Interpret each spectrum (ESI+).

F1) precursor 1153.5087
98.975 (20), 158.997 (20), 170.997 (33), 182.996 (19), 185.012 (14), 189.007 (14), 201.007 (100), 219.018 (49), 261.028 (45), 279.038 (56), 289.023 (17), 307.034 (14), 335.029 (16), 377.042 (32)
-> No confident match or formula. Observed at 4.6 min.

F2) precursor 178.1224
58.066 (21, C3H8N+), 59.073 (2), 91.054 (11, C7H7+), 119.049 (47, C8H7O+), 120.052 (4), 178.123 (100, C11H16NO+ (precursor))
-> Composition C11H16NO+; not identified further. Likely class: Benzene and substituted derivatives. Confidence 1.00. Observed at 4.5 min.
Chance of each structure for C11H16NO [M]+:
  (3-formylphenyl)methyl-trimethylazanium, C[N+](C)(C)Cc1cccc(C=O)c1 34%
  (2-formylphenyl)methyl-trimethylazanium, C[N+](C)(C)Cc1ccccc1C=O 27%
  trimethyl(phenacyl)azanium, C[N+](C)(C)CC(=O)c1ccccc1 16%
  (4-formylphenyl)methyl-trimethylazanium, C[N+](C)(C)Cc1ccc(C=O)cc1 4%
  other 19%

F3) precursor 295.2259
67.055 (49, C5H7+), 71.086 (100, C5H11+), 79.054 (30, C6H7+), 81.070 (47, C6H9+), 93.070 (46, C7H9+), 95.085 (34, C7H11+), 97.101 (40, C7H13+), 99.080 (86, C6H11O+), 107.086 (35, C8H11+), 125.096 (37, C8H13O+), 135.117 (31, C10H15+), 151.112 (75, C10H15O+), 163.112 (31, C11H15O+), 277.216 (94, C18H29O2+)
-> Composition C18H31O3+; not identified further. Confidence 1.00. Observed at 4.8 min.

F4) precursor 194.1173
58.066 (15, C3H8N+), 67.055 (7, C5H7+), 81.070 (11, C6H9+), 93.070 (7, C7H9+), 95.049 (19, C6H7O+), 95.086 (4, C7H11+), 107.085 (4, C8H11+), 135.044 (51, C8H7O2+), 135.117 (5, C10H15+), 136.047 (5), 149.060 (6, C9H9O2+), 149.132 (4), 167.070 (28), 194.117 (100, C11H16NO2+ (precursor))
-> Composition C11H16NO2+; not identified further. Confidence 0.97. Observed at 4.9 min.

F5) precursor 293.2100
69.070 (23, C5H9+), 79.055 (29, C6H7+), 81.070 (22, C6H9+), 93.070 (28, C7H9+), 95.085 (28, C7H11+), 105.070 (28, C8H9+), 107.086 (96, C8H11+), 119.086 (29, C9H11+), 133.101 (32, C10H13+), 145.101 (24, C11H13+), 147.117 (30, C11H15+), 149.096 (24, C10H13O+), 275.200 (100, C18H27O2+), 293.209 (59, C18H29O3+ (precursor))
-> Composition C18H29O3+; not identified further. Likely class: Fatty Acyls. Confidence 1.00. Observed at 4.4 min.

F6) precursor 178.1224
58.066 (17, C3H8N+), 59.073 (2), 91.054 (11, C7H7+), 119.049 (44, C8H7O+), 120.052 (4), 178.123 (100, C11H16NO+ (precursor))
-> Composition C11H16NO+; not identified further. Likely class: Benzene and substituted derivatives. Confidence 1.00. Observed at 4.7 min.
Chance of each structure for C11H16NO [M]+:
  (3-formylphenyl)methyl-trimethylazanium, C[N+](C)(C)Cc1cccc(C=O)c1 34%
  (2-formylphenyl)methyl-trimethylazanium, C[N+](C)(C)Cc1ccccc1C=O 27%
  trimethyl(phenacyl)azanium, C[N+](C)(C)CC(=O)c1ccccc1 16%
  (4-formylphenyl)methyl-trimethylazanium, C[N+](C)(C)Cc1ccc(C=O)cc1 4%
  other 19%

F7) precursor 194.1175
58.066 (16, C3H8N+), 67.055 (3, C5H7+), 81.070 (10, C6H9+), 89.060 (2), 93.070 (5, C7H9+), 95.085 (3, C7H11+), 133.101 (2), 135.044 (50, C8H7O2+), 135.117 (4, C10H15+), 136.048 (5), 138.066 (2), 177.055 (2), 177.127 (2), 194.117 (100, C11H16NO2+ (precursor))
-> Composition C11H16NO2+; not identified further. Confidence 1.00. Observed at 4.7 min.
Chance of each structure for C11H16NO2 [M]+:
  (4-carboxyphenyl)methyl-trimethylazanium, C[N+](C)(C)Cc1ccc(C(=O)O)cc1 30%
  other 70%

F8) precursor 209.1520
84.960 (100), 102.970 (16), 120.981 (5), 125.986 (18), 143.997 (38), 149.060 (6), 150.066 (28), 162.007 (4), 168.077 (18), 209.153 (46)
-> Unassigned. Observed at 4.5 min.

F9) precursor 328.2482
55.055 (15, C4H7+), 69.070 (20, C5H9+), 81.070 (17, C6H9+), 83.086 (16, C6H11+), 93.070 (18, C7H9+), 95.086 (20, C7H11+), 97.101 (53, C7H13+), 107.086 (79, C8H11+), 125.096 (81, C8H13O+), 133.101 (18, C10H13+), 171.101 (19, C9H15O3+), 189.112 (100, C9H17O4+), 275.200 (89, C18H27O2+), 276.203 (17)
-> C18H34NO4+; most likely C18H30O4 as [M+NH4]+. No structure assigned. Confidence 0.96. Observed at 4.5 min.

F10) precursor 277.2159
67.055 (27, C5H7+), 71.086 (30, C5H11+), 79.054 (27, C6H7+), 81.070 (30, C6H9+), 93.070 (45, C7H9+), 95.086 (28, C7H11+), 99.081 (25, C6H11O+), 107.086 (26, C8H11+), 121.101 (26, C9H13+), 135.117 (25, C10H15+), 147.117 (19, C11H15+), 151.111 (26, C10H15O+), 163.112 (26, C11H15O+), 277.215 (100, C18H29O2+ (precursor))
-> Composition C18H29O2+; not identified further. Confidence 1.00. Observed at 4.7 min.

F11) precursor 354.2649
67.055 (9, C5H7+), 81.070 (9, C6H9+), 93.070 (7, C7H9+), 97.101 (8, C7H13+), 107.085 (8, C8H11+), 125.096 (8, C8H13O+), 259.205 (9, C18H27O+), 276.232 (27, C18H30NO+), 277.214 (24), 292.226 (8, C18H30NO2+), 294.242 (100, C18H32NO2+), 295.248 (20), 336.253 (10, C20H34NO3+), 354.266 (38, C20H36NO4+ (precursor))
-> Composition C20H36NO4+; not identified further. Confidence 1.00. Observed at 4.7 min.

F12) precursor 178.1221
58.066 (18, C3H8N+), 59.073 (2), 91.054 (11, C7H7+), 119.049 (44, C8H7O+), 120.052 (4), 178.122 (100, C11H16NO+ (precursor))
-> Composition C11H16NO+; not identified further. Likely class: Benzene and substituted derivatives. Confidence 1.00. Observed at 5.1 min.
Chance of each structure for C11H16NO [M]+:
  (3-formylphenyl)methyl-trimethylazanium, C[N+](C)(C)Cc1cccc(C=O)c1 34%
  (2-formylphenyl)methyl-trimethylazanium, C[N+](C)(C)Cc1ccccc1C=O 27%
  trimethyl(phenacyl)azanium, C[N+](C)(C)CC(=O)c1ccccc1 16%
  (4-formylphenyl)methyl-trimethylazanium, C[N+](C)(C)Cc1ccc(C=O)cc1 4%
  other 19%

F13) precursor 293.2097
67.055 (35, C5H7+), 79.054 (57, C6H7+), 81.070 (37, C6H9+), 93.070 (50, C7H9+), 105.070 (34, C8H9+), 107.086 (73, C8H11+), 109.101 (28, C8H13+), 119.086 (37, C9H11+), 121.101 (31, C9H13+), 125.096 (41, C8H13O+), 133.101 (41, C10H13+), 147.117 (31, C11H15+), 149.096 (79, C10H13O+), 275.200 (100, C18H27O2+)
-> Composition C18H29O3+; not identified further. Likely class: Fatty Acyls. Confidence 1.00. Observed at 5.2 min.

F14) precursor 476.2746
67.055 (20, C5H7+), 79.054 (9, C6H7+), 81.070 (25, C6H9+), 93.070 (14, C7H9+), 95.085 (24, C7H11+), 107.086 (11, C8H11+), 109.101 (10, C8H13+), 119.085 (38, C9H11+), 121.101 (9, C9H13+), 135.080 (10, C9H11O+), 304.263 (70, C20H34NO+), 305.266 (18), 335.258 (100, C21H35O3+), 336.261 (25)
-> lysophosphatidylethanolamine; LPE 18:3; C23H42NO7P; [M+H]+. Observed at 4.8 min.

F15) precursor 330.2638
67.055 (74, C5H7+), 69.070 (50, C5H9+), 71.086 (55, C5H11+), 81.070 (78, C6H9+), 93.070 (43, C7H9+), 95.085 (77, C7H11+), 97.101 (41, C7H13+), 109.101 (82, C8H13+), 121.101 (42, C9H13+), 155.107 (44, C9H15O2+), 173.117 (76, C9H17O3+), 207.124 (58), 277.215 (100, C18H29O2+), 295.226 (67, C18H31O3+)
-> C18H36NO4+; most likely C18H32O4 as [M+NH4]+. No structure assigned. Confidence 0.95. Observed at 5.0 min.

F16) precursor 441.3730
81.070 (34, C6H9+), 95.085 (100, C7H11+), 107.086 (42, C8H11+), 109.101 (65, C8H13+), 119.085 (33, C9H11+), 121.101 (50, C9H13+), 133.101 (32, C10H13+), 135.117 (53, C10H15+), 149.133 (49, C11H17+), 161.133 (41, C12H17+), 163.148 (42, C12H19+), 175.148 (32, C13H19+), 203.180 (39, C15H23+), 423.362 (39, C30H47O+)
-> Composition C30H49O2+; not identified further. Likely class: Prenol lipids. Confidence 1.00. Observed at 4.5 min.

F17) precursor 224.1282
58.066 (12, C3H8N+), 60.081 (11, C3H10N+), 79.055 (10, C6H7+), 93.070 (32, C7H9+), 113.964 (18), 121.065 (23, C8H9O+), 125.071 (10), 141.959 (19), 155.975 (15), 159.969 (18), 165.055 (42, C9H9O3+), 177.956 (10), 200.973 (11), 224.128 (100, C12H18NO3+ (precursor))
-> Composition C12H18NO3+; not identified further. Confidence 1.00. Observed at 4.8 min.

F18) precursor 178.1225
58.066 (21, C3H8N+), 59.073 (2), 91.054 (11, C7H7+), 95.085 (1), 119.049 (46, C8H7O+), 120.052 (4), 178.123 (100, C11H16NO+ (precursor))
-> Composition C11H16NO+; not identified further. Likely class: Benzene and substituted derivatives. Confidence 1.00. Observed at 4.9 min.
Chance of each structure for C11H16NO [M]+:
  (3-formylphenyl)methyl-trimethylazanium, C[N+](C)(C)Cc1cccc(C=O)c1 34%
  (2-formylphenyl)methyl-trimethylazanium, C[N+](C)(C)Cc1ccccc1C=O 27%
  trimethyl(phenacyl)azanium, C[N+](C)(C)CC(=O)c1ccccc1 16%
  (4-formylphenyl)methyl-trimethylazanium, C[N+](C)(C)Cc1ccc(C=O)cc1 4%
  other 19%

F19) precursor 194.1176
58.066 (16, C3H8N+), 67.054 (2), 81.070 (2, C6H9+), 89.060 (2), 93.070 (2), 107.049 (3, C7H7O+), 133.101 (2), 135.044 (52, C8H7O2+), 135.117 (3, C10H15+), 136.047 (5), 136.087 (2), 138.066 (2), 177.055 (2), 194.117 (100, C11H16NO2+ (precursor))
-> Composition C11H16NO2+; not identified further. Confidence 1.00. Observed at 4.5 min.
Chance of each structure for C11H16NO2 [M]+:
  (4-carboxyphenyl)methyl-trimethylazanium, C[N+](C)(C)Cc1ccc(C(=O)O)cc1 15%
  other 85%

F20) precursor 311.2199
55.018 (45, C3H3O+), 55.055 (25, C4H7+), 67.055 (25, C5H7+), 81.070 (33, C6H9+), 93.070 (16, C7H9+), 95.086 (22, C7H11+), 97.101 (23, C7H13+), 98.984 (22), 109.101 (15, C8H13+), 125.096 (100, C8H13O+), 151.112 (19, C10H15O+), 177.127 (16, C12H17O+), 275.200 (24, C18H27O2+), 293.210 (32, C18H29O3+)
-> Composition C18H31O4+; not identified further. Confidence 1.00. Observed at 5.2 min.

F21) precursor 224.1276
58.066 (12, C3H8N+), 79.054 (11, C6H7+), 81.070 (8, C6H9+), 93.070 (28, C7H9+), 95.086 (8, C7H11+), 113.963 (15), 121.065 (19, C8H9O+), 125.071 (11), 141.958 (13), 155.975 (9), 159.969 (9), 165.055 (38, C9H9O3+), 200.972 (10), 224.128 (100, C12H18NO3+ (precursor))
-> Composition C12H18NO3+; not identified further. Confidence 1.00. Observed at 4.6 min.

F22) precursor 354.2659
81.070 (16, C6H9+), 93.070 (11, C7H9+), 95.085 (11, C7H11+), 97.101 (6, C7H13+), 107.086 (7, C8H11+), 125.096 (6, C8H13O+), 233.081 (11), 259.205 (11, C18H27O+), 276.231 (20, C18H30NO+), 277.214 (20), 294.242 (100, C18H32NO2+), 295.244 (17), 336.252 (12, C20H34NO3+), 354.267 (31, C20H36NO4+ (precursor))
-> Composition C20H36NO4+; not identified further. Confidence 1.00. Observed at 4.5 min.

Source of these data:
Sample origin: Mus musculus
MS platform: Q Exactive
Study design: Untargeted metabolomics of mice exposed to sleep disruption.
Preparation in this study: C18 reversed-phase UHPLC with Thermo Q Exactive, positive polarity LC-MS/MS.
This injection: method: C18 reversed-phase UHPLC, positive mode, Q Exactive; treatment: sleep disruption (group not specified); strain: C57BL/6N
Study: ONR MouseStudy
